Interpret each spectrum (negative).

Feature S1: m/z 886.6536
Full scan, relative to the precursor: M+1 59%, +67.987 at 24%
279.233[100] C18H31O2-
339.326[32] C22H43O2-
281.248[12] C18H33O2-
826.631[8] C47H89NO8P-
884.315[5]
613.851[5]
486.833[5]
780.791[5]
168.043[4] C4H11NO4P-
306.795[4]
317.188[4] C16H30O4P-
80.016[4]
ID: phosphatidylcholine; PC 18:2_22:0; C48H92NO8P; [M+HCOO]-. Observed at 834 s. CE 30.

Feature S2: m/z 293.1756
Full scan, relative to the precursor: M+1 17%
221.155[100] C14H21O2-
236.105[59] C13H16O4-•
220.147[46] C14H20O2-•
192.116[5]
218.095[2]
89.024[1]
ID: Level 4: C17H25O4-. Observed at 835 s. CE 30.

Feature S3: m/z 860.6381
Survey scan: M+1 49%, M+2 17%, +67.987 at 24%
281.248[100] C18H33O2-
311.295[41] C20H39O2-
800.618[6] C45H87NO8P-
536.374[4] C27H55NO7P-
248.961[4]
283.264[3]
168.043[3]
316.948[3]
180.973[2]
309.281[2]
407.105[2]
324.077[2]
165.195[2]
746.851[2]
419.962[2]
112.985[2]
256.095[2]
279.233[2]
371.983[2]
481.454[2]
ID: Level 3: PC 18:1_20:0 | C46H90NO8P | [M+HCOO]-. Observed at 837 s. CE 30.

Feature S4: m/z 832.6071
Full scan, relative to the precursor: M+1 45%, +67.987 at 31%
281.249[100] C18H33O2-
772.646[40]
283.264[40] C18H35O2-
168.043[10] C4H11NO4P-
413.678[6]
771.640[6]
500.402[6]
240.991[5] C9H6O6P-
408.777[5]
ID: Lipid PC 36:1 (C44H86NO8P, [M+HCOO]-); chains and positions are not fixed. Observed at 839 s. CE 30.

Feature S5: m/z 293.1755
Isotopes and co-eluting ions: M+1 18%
221.155[100] C14H21O2-
236.105[61] C13H16O4-•
220.147[43] C14H20O2-•
192.116[4]
89.024[3]
218.095[1]
ID: The ion is best explained as C17H25O4-. Observed at 842 s. CE 30.

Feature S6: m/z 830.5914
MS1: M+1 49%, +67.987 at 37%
279.233[100] C18H31O2-
283.264[46] C18H35O2-
281.248[34] C18H33O2-
314.787[12]
796.847[11]
146.118[11] C7H16NO2-
364.761[11]
393.861[10]
384.388[10]
593.057[10]
154.925[10]
448.224[10] C24H35NO5P-
219.086[9]
ID: Lipid PC 36:2 (C44H84NO8P, [M+HCOO]-); chains and positions are not fixed. Observed at 842 s. CE 30.

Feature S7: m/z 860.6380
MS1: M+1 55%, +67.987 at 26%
281.249[100] C18H33O2-
311.296[41] C20H39O2-
283.265[5] C18H35O2-
219.936[4]
89.005[4]
337.264[4]
329.906[4]
219.789[4]
82.026[4]
ID: Ion C47H91NO10P-, likely [M+HCOO]- of C46H90NO8P; structure open. Likely class: Glycerophospholipids. Observed at 844 s. CE 30.

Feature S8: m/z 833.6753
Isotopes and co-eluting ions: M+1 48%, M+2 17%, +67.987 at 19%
773.653[100] C44H90N2O6P-
281.249[33] C18H33O2-
168.042[33] C4H11NO4P-
282.253[13]
621.576[12]
408.815[11]
126.161[10]
707.573[10]
639.252[10]
522.769[9]
262.843[9]
ID: sphingomyelin; SM 40:0;O2; C45H93N2O6P; [M+HCOO]-. Observed at 846 s. CE 30.

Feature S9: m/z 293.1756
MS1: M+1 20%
221.155[100] C14H21O2-
236.105[62] C13H16O4-•
220.147[41] C14H20O2-•
192.115[5]
89.024[2]
218.094[2]
293.180[1]
ID: Level 4: C17H25O4-. Observed at 847 s. CE 30.

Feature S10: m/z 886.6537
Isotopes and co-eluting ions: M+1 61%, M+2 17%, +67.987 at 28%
279.233[100] C18H31O2-
339.326[37] C22H43O2-
564.404[7] C29H59NO7P-
410.305[5]
826.626[4]
319.303[4]
732.093[4]
464.240[4]
168.043[4]
275.981[4]
375.422[3]
453.279[3]
110.114[3]
123.978[3]
ID: [M+HCOO]- of PC 18:2_22:0, C48H92NO8P (rule-based lipid annotation). Observed at 853 s. CE 30.

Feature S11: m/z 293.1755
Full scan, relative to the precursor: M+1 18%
221.155[100] C14H21O2-
236.105[64] C13H16O4-•
220.147[48] C14H20O2-•
192.115[5]
89.024[2]
218.094[1]
ID: Ion C17H25O4-; neutral C17H26O4, RDBE 5; structure open. Observed at 854 s. CE 30.

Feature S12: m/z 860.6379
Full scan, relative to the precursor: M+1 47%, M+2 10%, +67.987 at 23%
281.249[100] C18H33O2-
311.296[42] C20H39O2-
248.961[10]
409.713[9]
153.151[8]
555.802[8]
197.020[7]
556.344[7]
ID: Ion C47H91NO10P-, likely [M+HCOO]- of C46H90NO8P; structure open. Likely class: Glycerophospholipids. Observed at 855 s. CE 30.

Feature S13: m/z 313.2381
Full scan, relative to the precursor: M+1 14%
313.239[100] precursor
255.234[75] C16H31O2-
201.114[63] C10H17O4-
183.139[48] C11H19O2-
75.009[39] C2H3O3-
129.092[31] C7H13O2-
277.059[25]
162.189[23]
ID: The ion is C18H33O4-. Likely class: Fatty Acyls. Possibly formed in the source. Observed at 857 s. CE 30.

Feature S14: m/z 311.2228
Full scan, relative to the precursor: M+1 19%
293.212[100] C18H29O3-
311.223[98] precursor
174.956[77]
149.097[55] C10H13O-
171.102[47] C9H15O3-
146.961[41]
140.178[26]
181.158[25]
97.871[22]
97.066[20] C6H9O-
78.058[20]
ID: The ion is C18H31O4-. Observed at 865 s. CE 30.

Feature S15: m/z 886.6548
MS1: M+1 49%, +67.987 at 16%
279.233[100] C18H31O2-
339.327[35] C22H43O2-
431.148[4]
281.249[4] C18H33O2-
602.866[4]
731.151[4]
ID: Ion C49H93NO10P-, likely [M+HCOO]- of C48H92NO8P; structure open. Likely class: Glycerophospholipids. Observed at 867 s. CE 30.

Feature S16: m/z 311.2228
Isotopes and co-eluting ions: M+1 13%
293.212[100] C18H29O3-
311.223[83] precursor
171.102[80] C9H15O3-
174.956[33]
211.134[27] C12H19O3-
139.113[25] C9H15O-
149.097[21] C10H13O-
249.222[21] C17H29O-
97.066[17] C6H9O-
179.144[14] C12H19O-
292.133[13]
234.154[12]
ID: The ion is C18H31O4-. Observed at 880 s. CE 30.

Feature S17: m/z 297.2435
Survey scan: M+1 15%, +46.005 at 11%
297.244[100] precursor
279.233[21] C18H31O2-
148.833[19]
171.102[6] C9H15O3-
260.171[4]
ID: The ion is C18H33O3-. Likely class: Fatty Acyls. Observed at 884 s. CE 30.

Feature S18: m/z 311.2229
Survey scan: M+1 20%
311.223[100] precursor
293.212[88] C18H29O3-
171.102[57] C9H15O3-
149.097[42] C10H13O-
146.961[36]
174.956[36]
113.097[32] C7H13O-
79.974[31]
211.133[31] C12H19O3-
194.794[30]
148.963[30]
ID: The ion is C18H31O4-. Observed at 884 s. CE 30.

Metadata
Organism: Helicoverpa armigera
MS platform: Thermo Fusion Tribrid Orbitrap
Study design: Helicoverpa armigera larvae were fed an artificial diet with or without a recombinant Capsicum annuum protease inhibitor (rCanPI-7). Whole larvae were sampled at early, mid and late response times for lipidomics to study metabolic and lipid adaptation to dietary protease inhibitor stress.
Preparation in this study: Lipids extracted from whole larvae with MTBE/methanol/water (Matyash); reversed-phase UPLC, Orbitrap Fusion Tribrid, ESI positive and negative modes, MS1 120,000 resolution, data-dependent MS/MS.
This injection: method: negative mode; time: early response (0.5-6 h); treatment: artificial diet with rCanPI-7 protease inhibitor; medium: artificial diet; material: whole larvae
Study: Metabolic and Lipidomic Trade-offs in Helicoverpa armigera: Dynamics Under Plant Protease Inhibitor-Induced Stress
